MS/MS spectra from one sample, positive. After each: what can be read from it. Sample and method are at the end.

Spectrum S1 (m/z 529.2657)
120.080 | 2 / 130.064 | 40 C9H8N+ / 131.069 | 3 / 158.060 | 3 / 176.070 | 3 / 183.152 | 2 / 211.144 | 2 / 227.116 | 64 C14H15N2O+ / 228.119 | 9 / 229.154 | 29 C11H21N2O3+ / 230.151 | 3 / 255.111 | 100 C15H15N2O2+ / 256.117 | 15 / 257.121 | 3 / 283.106 | 50 C16H15N2O3+ / 284.111 | 15 / 285.145 | 2 / 380.162 | 19 C26H22NO2+ / 381.163 | 4 / 382.169 | 3 / 465.245 | 3
Call: The ion is C27H37N4O7+. This ion alone may not settle the call. Confidence 0.91. Retention time: 3.0 min.

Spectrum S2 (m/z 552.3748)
86.095 | 9 C5H12N+ / 110.068 | 2 / 120.079 | 5 C8H10N+ / 126.054 | 3 / 136.074 | 4 / 155.078 | 3 / 169.132 | 3 / 183.148 | 28 C10H19N2O+ / 184.153 | 2 / 195.115 | 2 / 197.130 | 2 / 200.142 | 4 C14H18N+ / 211.142 | 28 C11H19N2O2+ / 212.152 | 5 / 213.160 | 3 / 215.139 | 4 C10H19N2O3+ / 229.153 | 98 C11H21N2O3+ / 230.112 | 9 C9H16N3O4+ / 230.153 | 10 C15H20NO+ / 244.126 | 3 / 245.116 | 3 / 263.140 | 2 / 296.232 | 3 / 324.225 | 26 C17H30N3O3+ / 325.230 | 5 / 326.203 | 5 / 342.234 | 10 / 343.241 | 3 / 421.282 | 4 / 439.293 | 10 C27H39N2O3+ / 440.295 | 4 / 442.280 | 3 / 552.375 | 100 precursor
Call: C28H50N5O6+; most likely C28H49N5O6 as [M+H]+. No structure assigned. Confidence 0.94. Retention time: 2.8 min.
Ranked candidates for C28H49N5O6 [M+H]+: CC(C)CC(N)C(=O)N1CCCC1C(=O)NC(CC(C)C)C(=O)N1CCCC1C(=O)NC(CC(C)C)C(=O)O 33%; CCC(C)C(N)C(=O)N1CCCC1C(=O)NC(C(=O)N1CCCC1C(=O)NC(C(=O)O)C(C)CC)C(C)CC (in silico) 10%; other 57%

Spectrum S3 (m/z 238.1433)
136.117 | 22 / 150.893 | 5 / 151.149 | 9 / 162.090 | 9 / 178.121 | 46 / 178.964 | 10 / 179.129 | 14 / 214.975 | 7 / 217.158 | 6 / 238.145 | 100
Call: Not annotated. Retention time: 3.4 min.

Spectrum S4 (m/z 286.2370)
81.068 | 4 C6H9+ / 85.100 | 12 C6H13+ / 86.096 | 39 C5H12N+ / 88.103 | 9 / 90.975 | 7 / 95.083 | 7 / 110.072 | 6 / 116.071 | 5 C5H10NO2+ / 121.079 | 10 / 132.102 | 100 C6H14NO2+ / 132.125 | 9 / 132.153 | 6 / 133.101 | 5 C10H13+ / 136.073 | 6 / 137.126 | 4 / 145.052 | 9 / 155.142 | 9 C10H19O+ / 156.135 | 6 / 157.069 | 3 / 178.118 | 3 / 198.085 | 6 / 226.157 | 4 / 241.023 | 4 / 241.235 | 6 / 243.103 | 5 / 243.960 | 7 / 261.998 | 4 / 264.871 | 5 / 274.842 | 6
Call: C16H32NO3+; most likely C16H31NO3 as [M+H]+. No structure assigned. Class: Carboxylic acids and derivatives. Confidence 0.98. Retention time: 4.4 min.
Ranked candidates for C16H31NO3 [M+H]+: Leu-C10:0, CCCCCCCCCC(=O)NC(CC(C)C)C(=O)O 30%; 2-(decanoylamino)hexanoic acid, CCCCCCCCCC(=O)NC(CCCC)C(=O)O 17%; other 53%

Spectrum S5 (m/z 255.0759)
103.051 | 3 / 117.058 | 2 / 127.054 | 7 C10H7+ / 129.070 | 3 / 130.064 | 6 C9H8N+ / 140.048 | 3 / 145.066 | 3 / 146.049 | 3 / 153.051 | 3 / 154.064 | 18 C11H8N+ / 155.059 | 5 C10H7N2+ / 161.174 | 3 / 164.046 | 2 / 166.068 | 2 / 167.063 | 5 / 180.063 | 4 / 181.074 | 48 C12H9N2+ loss of C2H2O3 / 182.077 | 9 / 188.046 | 2 / 190.988 | 3 / 209.068 | 22 C13H9N2O+ loss of CH2O2 / 210.074 | 9 / 215.125 | 3 / 219.216 | 2 / 222.999 | 3 / 227.082 | 100 C13H11N2O2+ loss of CO / 228.083 | 6 / 235.101 | 3 / 237.065 | 12 C14H9N2O2+ loss of H2O / 238.071 | 3 / 255.075 | 88 precursor
Call: C14H11N2O3+; most likely C14H10N2O3 as [M+H]+. No structure assigned. Confidence 0.97. Retention time: 3.1 min.
Ranked candidates for C14H10N2O3 [M+H]+: 9H-Pyrido(3,4-b)indole-3-carboxylic acid, 1-acetyl-, CC(=O)c1nc(C(=O)O)cc2c1[nH]c1ccccc12 15%; O=C(O)c1cc2c([nH]c3ccccc32)c(C=CO)n1 (in silico) 10%; other 75%

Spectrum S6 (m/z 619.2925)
104.051 | 3 / 120.080 | 8 C8H10N+ / 126.053 | 3 / 130.049 | 4 / 147.075 | 9 C5H11N2O3+ / 195.113 | 2 / 206.100 | 4 / 227.102 | 2 / 244.128 | 28 C10H18N3O4+ / 244.164 | 5 C11H22N3O3+ / 245.132 | 4 / 251.120 | 8 / 279.115 | 5 / 341.181 | 100 / 342.186 | 14 / 376.168 | 5
Call: C29H43N6O7S+; most likely C29H42N6O7S as [M+H]+. No structure assigned. Class: Polypeptides. Confidence 0.96. Retention time: 2.4 min.
Ranked candidates for C29H42N6O7S [M+H]+: CSCCC(N)C(=O)NC(Cc1ccccc1)C(=O)N1CCCC1C(=O)N1CCCC1C(=O)NC(CCC(N)=O)C(=O)O (in silico) 22%; other 78%

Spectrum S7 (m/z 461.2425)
104.051 | 3 / 110.071 | 4 / 157.096 | 10 C7H13N2O2+ / 205.099 | 15 / 229.154 | 100 C11H21N2O3+ / 230.157 | 11 / 233.093 | 6 / 251.148 | 3
Call: The ion is C20H37N4O6S+. Class: Carboxylic acids and derivatives. Confidence 1.00. Retention time: 2.5 min.

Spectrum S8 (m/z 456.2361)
81.069 | 3 / 88.037 | 10 / 98.981 | 4 / 106.048 | 8 / 155.008 | 5 C3H8O5P+ / 173.021 | 6 / 197.188 | 6 C13H25O+ / 216.965 | 3 / 229.160 | 2 / 260.049 | 4 / 271.157 | 3 / 271.227 | 100 C16H31O3+ / 272.229 | 16 / 273.232 | 3 / 284.225 | 14 / 351.192 | 23 C16H32O6P+ / 352.204 | 2 / 390.943 | 2 / 438.197 | 2
Call: The ion is C19H39NO9P+. Class: Glycerophospholipids. Confidence 0.95. Retention time: 3.8 min.

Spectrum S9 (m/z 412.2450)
80.974 | 6 H2O3P+ / 86.105 | 7 / 95.088 | 14 / 109.988 | 8 / 155.013 | 5 / 177.085 | 9 / 197.192 | 7 / 200.092 | 4 / 206.073 | 8 / 212.090 | 7 C10H14NO4+ / 230.983 | 6 / 241.240 | 9 / 246.929 | 5 / 252.076 | 6 / 271.228 | 100 / 272.227 | 18 / 273.069 | 5 / 275.207 | 6 / 275.960 | 8 / 276.207 | 4 / 297.953 | 8 / 308.157 | 7 / 311.106 | 7 / 328.119 | 5 / 331.208 | 7 / 334.417 | 8 / 334.871 | 10 / 340.184 | 5 C14H31NO6P+ loss of C4H8O / 366.160 | 19 / 367.158 | 7 / 367.945 | 5 / 369.208 | 6 / 370.885 | 7 / 371.872 | 5 / 384.993 | 8 / 388.895 | 5
Call: LPE 13:0, C18H38NO7P, [M+H]+; lysophosphatidylethanolamine by its class-specific fragments. Retention time: 3.8 min.

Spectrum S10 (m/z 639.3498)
84.078 | 2 / 86.093 | 4 / 116.070 | 4 C5H10NO2+ / 117.056 | 3 / 120.082 | 4 / 130.066 | 5 C9H8N+ / 132.080 | 73 C9H10N+ / 133.082 | 7 / 136.076 | 3 / 139.085 | 3 C7H11N2O+ / 167.082 | 8 / 183.149 | 3 C10H19N2O+ / 200.138 | 2 / 201.138 | 53 C13H17N2+ / 202.141 | 5 / 211.145 | 3 / 215.137 | 2 / 229.135 | 24 / 230.137 | 4 / 244.128 | 4 C10H18N3O4+ / 245.116 | 4 C15H17O3+ / 257.127 | 30 C15H17N2O2+ / 258.132 | 6 / 258.162 | 2 / 264.133 | 2 / 298.174 | 3 C14H24N3O4+ / 354.179 | 3 C20H24N3O3+ / 376.179 | 2 / 383.222 | 2 / 395.229 | 13 / 396.235 | 3 / 411.200 | 10 C22H27N4O4+ / 412.205 | 3 / 542.297 | 6 / 621.335 | 4 C33H45N6O6+ loss of H2O / 639.350 | 100 precursor
Call: C33H47N6O7+; most likely C33H46N6O7 as [M+H]+. No structure assigned. Confidence 0.93. Retention time: 2.7 min.

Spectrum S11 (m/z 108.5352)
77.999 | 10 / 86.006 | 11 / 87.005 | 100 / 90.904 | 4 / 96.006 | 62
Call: No annotation. Retention time: 3.9 min.

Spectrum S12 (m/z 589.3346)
84.045 | 4 / 86.096 | 8 C5H12N+ / 98.094 | 4 / 116.072 | 6 / 133.039 | 8 C7H5N2O+ / 134.022 | 8 / 151.050 | 15 C7H7N2O2+ / 152.032 | 20 C7H6NO3+ / 156.083 | 3 / 163.049 | 16 C8H7N2O2+ / 176.107 | 3 / 177.106 | 4 / 183.151 | 4 / 184.074 | 13 C12H10NO+ / 197.161 | 7 / 201.103 | 4 / 215.144 | 4 / 219.111 | 15 C12H15N2O2+ / 225.159 | 4 C12H21N2O2+ / 229.153 | 29 C11H21N2O3+ / 230.158 | 4 / 236.138 | 37 C12H18N3O2+ / 237.127 | 8 / 245.114 | 3 / 264.132 | 32 C13H18N3O3+ / 265.135 | 6 / 319.143 | 4 / 326.207 | 100 / 327.212 | 8 / 328.213 | 3 / 360.190 | 7 C19H26N3O4+ / 361.194 | 6 / 362.193 | 8 C20H28NO5+ / 439.298 | 3 / 474.747 | 19 / 586.310 | 3
Call: C29H45N6O7+; most likely C29H44N6O7 as [M+H]+. No structure assigned. Confidence 0.91. Retention time: 3.0 min.

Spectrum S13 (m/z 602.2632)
84.043 | 6 C4H6NO+ / 86.096 | 12 C5H12N+ / 116.069 | 36 C5H10NO2+ / 120.079 | 10 C8H10N+ / 147.074 | 5 / 162.032 | 6 C4H8N3O2S+ / 167.080 | 16 C8H11N2O2+ / 168.084 | 7 / 183.148 | 5 C10H19N2O+ / 185.164 | 5 C10H21N2O+ / 212.097 | 5 / 215.081 | 5 / 217.133 | 65 C13H17N2O+ / 218.136 | 12 / 229.156 | 19 C16H21O+ / 230.119 | 6 C11H20NO2S+ / 243.083 | 6 C15H15OS+ / 244.133 | 5 C15H18NO2+ / 245.125 | 39 / 246.125 | 11 / 263.136 | 11 / 312.140 | 6 C19H22NOS+ / 326.206 | 8 C16H28N3O4+ / 327.209 | 5 / 330.171 | 5 / 340.133 | 34 / 341.133 | 7 C15H21N2O7+ / 360.139 | 5 / 360.191 | 100 / 361.197 | 19 / 365.216 | 6 C18H29N4O4+ / 459.203 | 29 / 460.208 | 5 / 487.197 | 16 / 599.340 | 12 / 600.333 | 5
Call: C29H40N5O7S+; most likely C29H39N5O7S as [M+H]+. No structure assigned. Class: Polypeptides. Confidence 0.97. Retention time: 2.8 min.
Ranked candidates for C29H39N5O7S [M+H]+: CSCCC(NC(=O)C1CCC(=O)N1)C(=O)N1CCCC1C(=O)NC(Cc1ccccc1)C(=O)N1CCCC1C(=O)O (in silico) 21%; other 79%

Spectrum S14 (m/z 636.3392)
86.096 | 5 C5H12N+ / 116.070 | 12 C5H10NO2+ / 120.079 | 26 C8H10N+ / 136.075 | 14 C8H10NO+ / 233.128 | 35 C13H17N2O2+ / 233.163 | 11 C14H21N2O+ / 234.131 | 6 / 234.168 | 2 / 244.128 | 6 C10H18N3O4+ / 261.123 | 53 C14H17N2O3+ / 261.158 | 11 C15H21N2O2+ / 262.125 | 9 / 279.134 | 9 / 358.213 | 12 C25H28NO+ / 359.216 | 2 / 376.186 | 100 / 377.189 | 22 / 379.200 | 2 / 489.270 | 4 / 493.279 | 7 / 521.275 | 10 C29H37N4O5+ / 522.277 | 3 / 636.341 | 8 precursor
Call: C34H46N5O7+; most likely C34H45N5O7 as [M+H]+. No structure assigned. Confidence 0.97. Retention time: 2.7 min.
Ranked candidates for C34H45N5O7 [M+H]+: CC(C)CC(NC(=O)C(N)Cc1ccccc1)C(=O)N1CCCC1C(=O)NC(Cc1ccc(O)cc1)C(=O)N1CCCC1C(=O)O (in silico) 6%; CCC(C)C(NC(=O)C(N)Cc1ccccc1)C(=O)N1CCCC1C(=O)NC(Cc1ccc(O)cc1)C(=O)N1CCCC1C(=O)O (in silico) 5%; other 89%

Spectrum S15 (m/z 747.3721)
86.095 | 25 C5H12N+ / 115.086 | 4 C5H11N2O+ / 116.070 | 14 C5H10NO2+ / 120.079 | 5 C8H10N+ / 136.073 | 15 / 167.117 | 3 / 183.144 | 3 / 197.131 | 4 C15H17+ / 200.138 | 6 C9H18N3O2+ / 211.144 | 7 C11H19N2O2+ / 227.099 | 4 / 229.157 | 9 C16H21O+ / 230.112 | 5 C9H16N3O4+ / 231.115 | 4 C18H15+ / 233.127 | 100 C13H17N2O2+ / 234.130 | 15 / 244.132 | 3 / 261.123 | 31 C14H17N2O3+ / 262.126 | 4 / 279.133 | 11 / 341.182 | 4 / 344.180 | 9 C15H26N3O6+ / 360.192 | 4 / 372.188 | 4 / 376.186 | 78 / 377.191 | 21 / 378.186 | 6 / 441.252 | 4 / 469.246 | 29 C30H33N2O3+ / 470.248 | 7 / 489.270 | 6 / 604.312 | 25 / 605.314 | 7 / 610.348 | 3 / 632.310 | 22 / 633.314 | 15
Call: C39H51N6O9+; most likely C39H50N6O9 as [M+H]+. No structure assigned. Class: Polypeptides. Confidence 0.95. Retention time: 2.9 min.
Ranked candidates for C39H50N6O9 [M+H]+: CC(C)CC(NC(=O)C(Cc1ccccc1)NC(=O)C1CCC(=O)N1)C(=O)N1CCCC1C(=O)NC(Cc1ccc(O)cc1)C(=O)N1CCCC1C(=O)O (in silico) 18%; other 82%

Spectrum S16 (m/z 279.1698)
86.096 | 91 C5H12N+ / 87.100 | 5 / 103.053 | 5 C8H7+ / 120.080 | 100 C8H10N+ / 121.084 | 9 / 132.100 | 5 / 166.084 | 17 C9H12NO2+ / 167.089 | 3 / 233.168 | 4 / 279.172 | 15
Call: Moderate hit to H-Leu-Phe-OH, CC(C)CC(N)C(=O)NC(Cc1ccccc1)C(=O)O; C15H22N2O3 as [M+H]+. The formula is firmer than the structure. Ambiguous: Phenylalanylisoleucine (CCC(C)C(NC(=O)C(N)Cc1ccccc1)C(=O)O) fits too. Belongs to Carboxylic acids and derivatives. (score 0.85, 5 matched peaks). Retention time: 2.4 min.

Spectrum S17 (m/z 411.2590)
83.059 | 3 / 86.095 | 5 C5H12N+ / 112.111 | 5 C7H14N+ / 139.122 | 11 C8H15N2+ / 141.136 | 4 / 153.101 | 24 C8H13N2O+ / 154.103 | 3 / 167.118 | 8 C9H15N2O+ / 169.133 | 15 C9H17N2O+ / 181.097 | 7 C9H13N2O2+ / 195.112 | 18 C10H15N2O2+ / 196.114 | 3 / 197.128 | 33 C10H17N2O2+ / 198.130 | 3 / 201.086 | 2 / 215.138 | 100 C10H19N2O3+ / 216.140 | 9 / 244.165 | 4 / 294.179 | 5 C15H24N3O3+ / 298.175 | 47 C14H24N3O4+ / 298.674 | 3 / 299.179 | 7 / 365.252 | 4 / 411.260 | 26 precursor
Call: C20H35N4O5+; most likely C20H34N4O5 as [M+H]+. No structure assigned. Confidence 0.93. Retention time: 2.4 min.

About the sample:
Species named by the depositors: Homo sapiens
Acquired on: maXis
Medium: tryptic soy broth
Setting: anaerobic
Method: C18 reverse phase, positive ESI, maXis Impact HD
Material: culture supernatant
Strain: Selenomonas noxia F0398
Extract: SPE, 100% methanol elution
Dataset: HMP cultures full set
